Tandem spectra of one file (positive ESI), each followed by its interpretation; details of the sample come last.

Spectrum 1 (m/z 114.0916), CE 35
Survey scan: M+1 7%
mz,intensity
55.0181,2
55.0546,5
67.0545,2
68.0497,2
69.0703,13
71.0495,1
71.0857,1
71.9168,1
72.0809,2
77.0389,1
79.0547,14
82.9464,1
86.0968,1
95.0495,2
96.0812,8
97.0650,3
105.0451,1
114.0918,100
Composition C6H12NO+; not identified further. Confidence 1.00. Retention 97 s.

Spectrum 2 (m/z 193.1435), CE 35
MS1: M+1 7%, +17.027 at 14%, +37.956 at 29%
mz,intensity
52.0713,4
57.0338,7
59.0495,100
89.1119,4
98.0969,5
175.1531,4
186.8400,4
Ion C9H21O4+, likely [M+H]+ of C9H20O4; structure open. Likely class: Organooxygen compounds. Confidence 0.97. Retention 97 s.
Chance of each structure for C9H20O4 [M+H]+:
  2-[2-(2-hydroxypropoxy)propoxy]propan-1-ol, CC(O)COC(C)COC(C)CO, p=10%
  3-[3-(3-hydroxypropoxy)propoxy]propan-1-ol, OCCCOCCCOCCCO, p=10%
  1-[2-(2-hydroxypropoxy)propoxy]propan-2-ol, CC(O)COCC(C)OCC(C)O, p=5%
  other, p=75%

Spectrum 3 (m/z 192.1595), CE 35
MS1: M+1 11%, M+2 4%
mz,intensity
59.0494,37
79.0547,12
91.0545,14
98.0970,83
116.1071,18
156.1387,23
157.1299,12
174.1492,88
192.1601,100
C9H21NO3, [M+H]+: Triisopropanolamine or an isomer (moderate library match). CC(O)CN(CC(C)O)CC(C)O. Retention 98 s.

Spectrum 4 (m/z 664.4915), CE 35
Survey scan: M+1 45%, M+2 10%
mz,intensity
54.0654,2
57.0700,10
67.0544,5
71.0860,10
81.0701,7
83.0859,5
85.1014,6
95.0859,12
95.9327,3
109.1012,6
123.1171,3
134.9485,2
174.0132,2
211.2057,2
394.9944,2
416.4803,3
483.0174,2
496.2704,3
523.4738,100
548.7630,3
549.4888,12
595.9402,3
Fragments are those of a phosphatidylethanolamine. Mass fits PE 30:0, C35H70NO8P, as [M+H]+. Sum composition; the individual chains are not resolved. Retention 98 s.

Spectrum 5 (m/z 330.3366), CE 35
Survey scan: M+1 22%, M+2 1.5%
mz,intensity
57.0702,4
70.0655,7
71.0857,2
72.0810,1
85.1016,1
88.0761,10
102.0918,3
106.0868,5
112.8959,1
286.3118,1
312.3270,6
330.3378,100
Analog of Lauryldiethanolamine (CCCCCCCCCCCCN(CCO)CCO); mass difference +56.0626, +C4H8. (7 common, 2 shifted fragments) Formula C20H43NO2, [M+H]+. Reads as C4H8 more (longer chain). Retention 99 s.

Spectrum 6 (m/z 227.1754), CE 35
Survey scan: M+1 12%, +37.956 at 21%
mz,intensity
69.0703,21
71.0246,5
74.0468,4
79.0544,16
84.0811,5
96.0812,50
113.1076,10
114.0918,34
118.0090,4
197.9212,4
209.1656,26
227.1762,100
Composition C12H23N2O2+; not identified further. Confidence 0.99. Retention 99 s.

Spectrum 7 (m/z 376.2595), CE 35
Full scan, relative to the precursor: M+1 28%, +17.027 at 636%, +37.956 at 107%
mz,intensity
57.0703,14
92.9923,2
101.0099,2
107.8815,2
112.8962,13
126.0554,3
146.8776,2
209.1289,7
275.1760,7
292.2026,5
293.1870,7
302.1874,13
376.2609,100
Ion C21H34N3O3+, likely [M+H]+ of C21H33N3O3; structure open. Confidence 0.94. Retention 99 s.
Chance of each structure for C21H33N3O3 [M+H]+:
  CC(C)(C)C(=O)Nc1cc(NC(=O)C(C)(C)C)cc(NC(=O)C(C)(C)C)c1, p=57%
  CC(C)CC(=O)Nc1cc(NC(=O)C(C)(C)C)cc(NC(=O)C(C)(C)C)c1, p=3%
  CC(C)(C)C(=O)Nc1ccc(NC(=O)C(C)(C)C)c(NC(=O)C(C)(C)C)c1, p=3%
  other, p=37%

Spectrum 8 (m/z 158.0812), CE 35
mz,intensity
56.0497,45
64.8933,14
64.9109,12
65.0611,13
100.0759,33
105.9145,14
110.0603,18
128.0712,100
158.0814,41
Composition C7H12NO3+; not identified further. Confidence 1.00. Retention 99 s.

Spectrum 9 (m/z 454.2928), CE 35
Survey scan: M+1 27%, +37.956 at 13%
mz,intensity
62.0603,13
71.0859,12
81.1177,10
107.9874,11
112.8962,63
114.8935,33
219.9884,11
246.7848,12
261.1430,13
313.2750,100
Level 3: LPE 16:0 | C21H44NO7P | [M+H]+. Retention 100 s.

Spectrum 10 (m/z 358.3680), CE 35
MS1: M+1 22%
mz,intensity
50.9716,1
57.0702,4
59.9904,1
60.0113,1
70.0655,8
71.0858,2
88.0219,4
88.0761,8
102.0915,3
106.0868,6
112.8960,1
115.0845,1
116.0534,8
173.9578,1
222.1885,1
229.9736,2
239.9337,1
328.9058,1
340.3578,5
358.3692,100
Composition C22H48NO2+; not identified further. Confidence 0.99. Retention 101 s.

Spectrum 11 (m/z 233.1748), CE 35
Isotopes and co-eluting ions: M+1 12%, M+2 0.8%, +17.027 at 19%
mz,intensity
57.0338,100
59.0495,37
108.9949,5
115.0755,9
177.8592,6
Ion C12H25O4+, likely [M+H]+ of C12H24O4; structure open. Confidence 0.92. Retention 101 s.

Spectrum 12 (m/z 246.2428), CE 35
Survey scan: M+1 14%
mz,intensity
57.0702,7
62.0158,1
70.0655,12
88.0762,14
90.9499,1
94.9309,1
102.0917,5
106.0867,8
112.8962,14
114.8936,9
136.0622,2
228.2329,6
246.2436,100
Composition C14H32NO2+; not identified further. Likely class: Fatty Acyls. Confidence 1.00. Retention 101 s.

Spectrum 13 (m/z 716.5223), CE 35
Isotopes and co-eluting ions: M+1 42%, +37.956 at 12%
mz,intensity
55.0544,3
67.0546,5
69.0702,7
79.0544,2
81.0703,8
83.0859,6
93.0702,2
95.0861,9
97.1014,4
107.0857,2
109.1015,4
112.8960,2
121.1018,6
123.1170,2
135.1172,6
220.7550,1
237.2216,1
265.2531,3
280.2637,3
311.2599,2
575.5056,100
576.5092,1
Level 3: PE 34:2 | C39H74NO8P | [M+H]+. Retention 101 s.

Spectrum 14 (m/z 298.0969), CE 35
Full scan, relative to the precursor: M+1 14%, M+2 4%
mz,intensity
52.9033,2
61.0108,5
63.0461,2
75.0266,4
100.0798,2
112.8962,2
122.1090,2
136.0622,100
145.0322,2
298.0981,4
C11H15N5O3S, seen as [M+H]+; assigned to 5'-methylthioadenosine, CSCC1OC(n2cnc3c(N)ncnc32)C(O)C1O. Confidence 0.95. Retention 101 s.
Chance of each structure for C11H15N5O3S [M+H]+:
  5'-methylthioadenosine, CSCC1OC(n2cnc3c(N)ncnc32)C(O)C1O, p=95%
  other, p=5%

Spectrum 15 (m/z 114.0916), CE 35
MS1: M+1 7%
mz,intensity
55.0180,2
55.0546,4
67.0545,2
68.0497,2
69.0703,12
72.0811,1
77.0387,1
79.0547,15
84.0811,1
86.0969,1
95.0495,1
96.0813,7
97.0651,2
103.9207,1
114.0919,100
Composition C6H12NO+; not identified further. Confidence 1.00. Retention 102 s.

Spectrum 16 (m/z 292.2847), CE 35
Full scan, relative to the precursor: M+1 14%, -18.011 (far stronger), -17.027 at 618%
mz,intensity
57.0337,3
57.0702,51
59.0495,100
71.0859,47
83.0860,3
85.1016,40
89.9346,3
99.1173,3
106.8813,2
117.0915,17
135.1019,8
Ion C16H38NO3+, likely [M+NH4]+ of C16H34O3; structure open. Confidence 0.95. Retention 103 s.

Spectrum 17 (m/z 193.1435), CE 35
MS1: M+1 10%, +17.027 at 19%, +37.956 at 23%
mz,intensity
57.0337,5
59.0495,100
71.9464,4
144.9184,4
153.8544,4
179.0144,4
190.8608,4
Composition C9H21O4+; not identified further. Confidence 0.93. Retention 103 s.
Chance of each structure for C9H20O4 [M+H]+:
  2-[2-(2-hydroxypropoxy)propoxy]propan-1-ol, CC(O)COC(C)COC(C)CO, p=27%
  3-[3-(3-hydroxypropoxy)propoxy]propan-1-ol, OCCCOCCCOCCCO, p=10%
  CC(CO)OCCCOCCCO (in silico), p=3%
  other, p=60%

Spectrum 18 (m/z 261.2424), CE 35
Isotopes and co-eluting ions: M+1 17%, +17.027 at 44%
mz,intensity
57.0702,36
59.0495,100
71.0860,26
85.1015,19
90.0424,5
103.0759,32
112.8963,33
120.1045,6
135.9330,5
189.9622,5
Ion C15H33O3+, likely [M+H]+ of C15H32O3; structure open. Likely class: Organooxygen compounds. Confidence 0.97. Retention 104 s.
Chance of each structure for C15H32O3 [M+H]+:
  1-[2-(2-methoxyethoxy)ethoxy]decane, CCCCCCCCCCOCCOCCOC, p=45%
  other, p=55%

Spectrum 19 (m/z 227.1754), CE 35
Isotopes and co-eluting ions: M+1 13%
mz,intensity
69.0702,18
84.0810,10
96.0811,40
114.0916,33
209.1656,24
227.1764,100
Composition C12H23N2O2+; not identified further. Confidence 0.96. Retention 105 s.

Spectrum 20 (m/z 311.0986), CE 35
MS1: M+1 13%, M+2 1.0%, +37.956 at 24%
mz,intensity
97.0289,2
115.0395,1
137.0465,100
Ion C12H15N4O6+, likely [M+H]+ of C12H14N4O6; structure open. Likely class: Purine nucleosides. Confidence 1.00. Retention 105 s.
Chance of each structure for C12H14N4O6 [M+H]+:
  CC(=O)OCC1OC(n2cnc3c(=O)[nH]cnc32)C(O)C1O, p=28%
  other, p=72%

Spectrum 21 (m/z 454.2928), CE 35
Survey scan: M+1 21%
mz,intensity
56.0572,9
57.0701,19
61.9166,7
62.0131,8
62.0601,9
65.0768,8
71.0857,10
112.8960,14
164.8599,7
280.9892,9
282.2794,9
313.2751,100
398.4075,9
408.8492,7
Fragments are those of a lysophosphatidylethanolamine. Mass fits LPE 16:0, C21H44NO7P, as [M+H]+. Retention 105 s.

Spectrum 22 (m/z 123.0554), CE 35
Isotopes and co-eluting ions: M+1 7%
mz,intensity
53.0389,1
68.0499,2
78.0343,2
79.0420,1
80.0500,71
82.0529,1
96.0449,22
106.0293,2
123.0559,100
Putatively Nicotinamide (C6H6N2O, [M+H]+): NC(=O)c1cccnc1 The isomer Isonicotinamide (NC(=O)c1ccncc1) fits about as well. Compound class: Pyridines and derivatives. Retention 105 s.

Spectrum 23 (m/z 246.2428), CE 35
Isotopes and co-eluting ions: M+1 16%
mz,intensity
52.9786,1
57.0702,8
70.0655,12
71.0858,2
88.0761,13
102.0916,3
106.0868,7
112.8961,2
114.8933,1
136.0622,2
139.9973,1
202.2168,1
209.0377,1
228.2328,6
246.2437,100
Composition C14H32NO2+; not identified further. Confidence 1.00. Retention 106 s.

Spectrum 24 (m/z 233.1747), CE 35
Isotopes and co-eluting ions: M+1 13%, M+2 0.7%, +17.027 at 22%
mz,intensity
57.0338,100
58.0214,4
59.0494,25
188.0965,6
Composition C12H25O4+; not identified further. Confidence 0.95. Retention 106 s.
Chance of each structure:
  Tetrapropylene glycol, CC(O)COC(C)COC(C)COC(C)CO as [M+H-H2O]+, p=7%
  CC=COC(C)COCC(C)OCC(C)O as [M+H]+ (in silico), p=3%
  other, p=90%

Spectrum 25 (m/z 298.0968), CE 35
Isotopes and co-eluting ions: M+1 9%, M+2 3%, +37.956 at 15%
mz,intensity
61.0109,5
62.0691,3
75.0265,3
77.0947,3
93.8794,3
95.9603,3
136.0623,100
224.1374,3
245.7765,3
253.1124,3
C11H15N5O3S, seen as [M+H]+; assigned to 5'-methylthioadenosine, CSCC1OC(n2cnc3c(N)ncnc32)C(O)C1O. Likely class: 5'-deoxyribonucleosides. Confidence 0.94. Retention 107 s.
Chance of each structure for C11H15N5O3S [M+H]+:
  5'-methylthioadenosine, CSCC1OC(n2cnc3c(N)ncnc32)C(O)C1O, p=94%
  other, p=6%

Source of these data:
Organism or sample type: Vibrio cholerae
MS platform: Thermo Fusion Orbitrap
Sample metadata: genotype: wild type; method: hilic pos; material: bacterial cells; strain: N16961 background; sample source: Bacterial origin
Project: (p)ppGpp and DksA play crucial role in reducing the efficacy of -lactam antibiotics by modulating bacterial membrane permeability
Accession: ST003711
